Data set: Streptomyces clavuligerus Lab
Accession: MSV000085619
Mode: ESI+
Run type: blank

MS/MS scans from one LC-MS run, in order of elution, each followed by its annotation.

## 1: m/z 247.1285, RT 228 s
72.081 100 <C4H10N+>; 118.087 70 <C5H12NO2+>; 84.045 58 <C4H6NO+>;
184.097 27 <C9H14NO3+ (CH5NO2 lost)>; 247.129 26 <C10H19N2O5+ precursor>; 86.097 24 <C5H12N+>;
112.076 21; 70.066 19; 201.123 17;
130.050 17 <C5H8NO3+>
Annotation: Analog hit: gamma-Glutamylleucine | CC(C)CC(NC(=O)CCC(N)C(=O)O)C(=O)O | [M+H]+ | delta -14.0157 | -CH2. Ion C10H19N2O5+, neutral C10H18N2O5. The scaffold is a hypothesis.

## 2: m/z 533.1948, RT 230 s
533.195 100 <C20H34N2NaO13+ precursor>; 501.169 38 <C19H30N2NaO12+ (CH4O lost)>; 226.069 32 <C8H13NNaO5+>;
138.055 25 <C7H8NO2+>; 244.079 23 <C8H15NNaO6+>; 461.174 19 <C17H30N2NaO11+ (C3H4O2 lost)>;
411.138 15 <C16H24N2NaO9+>; 208.058 12 <C8H11NNaO4+>; 330.116 10 <C12H21NNaO8+>;
429.148 9 <C16H26N2NaO10+>
Annotation: Likely formula C20H34N2O13 ([M+Na]+, ion C20H34N2NaO13+). Likely class: Organooxygen compounds.
Possible structures for C20H34N2O13 [M+Na]+ (probability): COC1OC(CO)C(OC2OC(CO)C(O)C(O)C2NC(C)=O)C(OC(C)C(=O)O)C1NC(C)=O (in silico): 18%; something else: 82%

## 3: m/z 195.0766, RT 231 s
125.071 100 <C6H9N2O+ (C3H2O2 lost)>; 195.076 41 <C9H11N2O3+ precursor>; 153.066 14 <C7H9N2O2+ (C2H2O lost)>;
70.066 10 <C4H8N+>; 136.048 5
Annotation: The ion is C9H11N2O3+.

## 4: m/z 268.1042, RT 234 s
197.056 100 <C8H9N2O4+ (C2H5N3 lost)>; 152.057 45 <C5H6N5O+>; 136.062 27 <C5H6N5+>;
250.082 11; 208.072 10 <C9H10N3O3+ (CH4N2O lost)>; 196.072 6 <C8H10N3O3+ (C2H4N2O lost)>
Annotation: Likely formula C10H13N5O4 ([M+H]+, ion C10H14N5O4+). Likely class: Purine nucleosides.
Possible structures for C10H13N5O4 [M+H]+ (probability): Nc1nc(=O)c2ncn(C3OC(CO)CC3O)c2[nH]1: 30%; Oxetanocin G, N=c1nc(O)c2ncn(C3OC(CO)C3CO)c2[nH]1: 7%; 2'-Deoxyguanosine, N=c1nc(O)c2ncn(C3CC(O)C(CO)O3)c2[nH]1: 6%; something else: 57%

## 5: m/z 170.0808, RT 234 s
170.081 100 <C8H12NO3+ precursor>; 142.050 27 <C6H8NO3+ (C2H4 lost)>; 150.078 23;
114.055 18 <C5H8NO2+ (C3H4O lost)>; 124.076 15 <C7H10NO+ (CH2O2 lost)>; 128.071 15 <C6H10NO2+ (C2H2O lost)>;
137.047 12 <C7H7NO2+•>; 152.071 11 <C8H10NO2+ (H2O lost)>; 70.066 10 <C4H8N+>;
71.050 10 <C4H7O+ (C4H5NO2 lost)>
Annotation: The ion is C8H12NO3+.

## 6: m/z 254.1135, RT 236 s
153.066 100 <C7H9N2O2+>; 109.076 28 <C6H9N2+>; 254.114 17 <C11H16N3O4+ precursor>
Annotation: Likely formula C11H15N3O4 ([M+H]+, ion C11H16N3O4+). Likely class: Carboxylic acids and derivatives.

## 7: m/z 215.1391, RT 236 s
116.071 100 <C5H10NO2+ from *N1CCCC1C(=O)O>; 72.081 58 <C4H10N+ valine immonium>; 70.066 32 <C4H8N+ pyrrolinium (proline/pyrrolidine immonium)>;
215.139 12 <C10H19N2O3+ precursor>; 86.097 7 <C5H12N+>; 169.061 6
Annotation: [M+H]+, C10H18N2O3, CC(C)C(N)C(=O)N1CCCC1C(=O)O, Valylproline [level 2]. Class: Carboxylic acids and derivatives.

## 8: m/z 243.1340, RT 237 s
86.097 100 <C5H12N+>; 84.045 79 <C4H6NO+>; 132.102 50 <C6H14NO2+>;
197.129 48 <C10H17N2O2+ (CH2O2 lost)>; 98.985 30; 243.134 13 <C11H19N2O4+ precursor>;
81.034 10 <C5H5O+>; 109.029 8 <C6H5O2+>; 121.065 8 <C8H9O+>;
84.081 6 <C5H10N+>
Annotation: The ion is C11H19N2O4+. Likely class: Carboxylic acids and derivatives.

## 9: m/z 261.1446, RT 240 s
86.097 100 <C5H12N+>; 84.045 80 <C4H6NO+>; 197.129 60 <C10H17N2O2+ (CH2O2 + H2O lost)>;
132.102 58 <C6H14NO2+>; 243.134 54 <C11H19N2O4+ (H2O lost)>; 102.055 19 <C4H8NO2+>;
72.081 12 <C4H10N+>; 162.076 12 <C6H12NO4+ (C5H9NO lost)>; 98.985 11;
148.061 9 <C5H10NO4+>
Annotation: Likely formula C11H20N2O5 ([M+H]+, ion C11H21N2O5+). Likely class: Carboxylic acids and derivatives.
Possible structures for C11H20N2O5 [M+H]+ (probability): Glu-Leu, CC(C)CC(NC(=O)C(N)CCC(=O)O)C(=O)O: 19%; glutamylisoleucine, CCC(C)C(NC(=O)C(N)CCC(=O)O)C(=O)O: 10%; something else: 71%

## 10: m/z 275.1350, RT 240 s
114.055 100 <C5H8NO2+>; 105.066 30 <C3H9N2O2+>; 72.045 19 <C3H6NO+>;
162.087 17 <C5H12N3O3+>; 218.113 17 <C8H16N3O4+ (C2H3NO lost)>; 141.066 15 <C6H9N2O2+>;
200.103 14 <C8H14N3O3+ (C2H5NO2 lost)>; 244.093 12 <C9H14N3O5+ (CH5N lost)>; 142.050 12 <C6H8NO3+>;
88.040 9 <C3H6NO2+>
Annotation: Likely formula C10H18N4O5 ([M+H]+, ion C10H19N4O5+).

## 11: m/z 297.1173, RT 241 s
136.062 100; 267.078 32; 195.022 18;
70.066 16 <C4H8N+>; 185.092 14 <C8H13N2O3+>; 84.081 12 <C5H10N+>;
241.098 11; 223.088 9; 72.081 9 <C4H10N+>;
86.097 7 <C5H12N+>
Annotation: Likely formula C10H18N4O5 ([M+Na]+, ion C10H18N4NaO5+). Another ion of the same compound would help confirm this.

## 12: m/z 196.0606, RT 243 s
196.061 100 <C9H10NO4+ precursor>; 124.040 25 <C6H6NO2+ (C3H4O2 lost)>; 126.075 23;
122.060 18 <C7H8NO+ (C2H2O3 lost)>; 172.953 16; 150.055 14 <C8H8NO2+ (CH2O2 lost)>;
150.091 14; 178.050 12 <C9H8NO3+ (H2O lost)>; 125.071 11;
168.066 9 <C8H10NO3+ (CO lost)>
Annotation: The ion is C9H10NO4+.
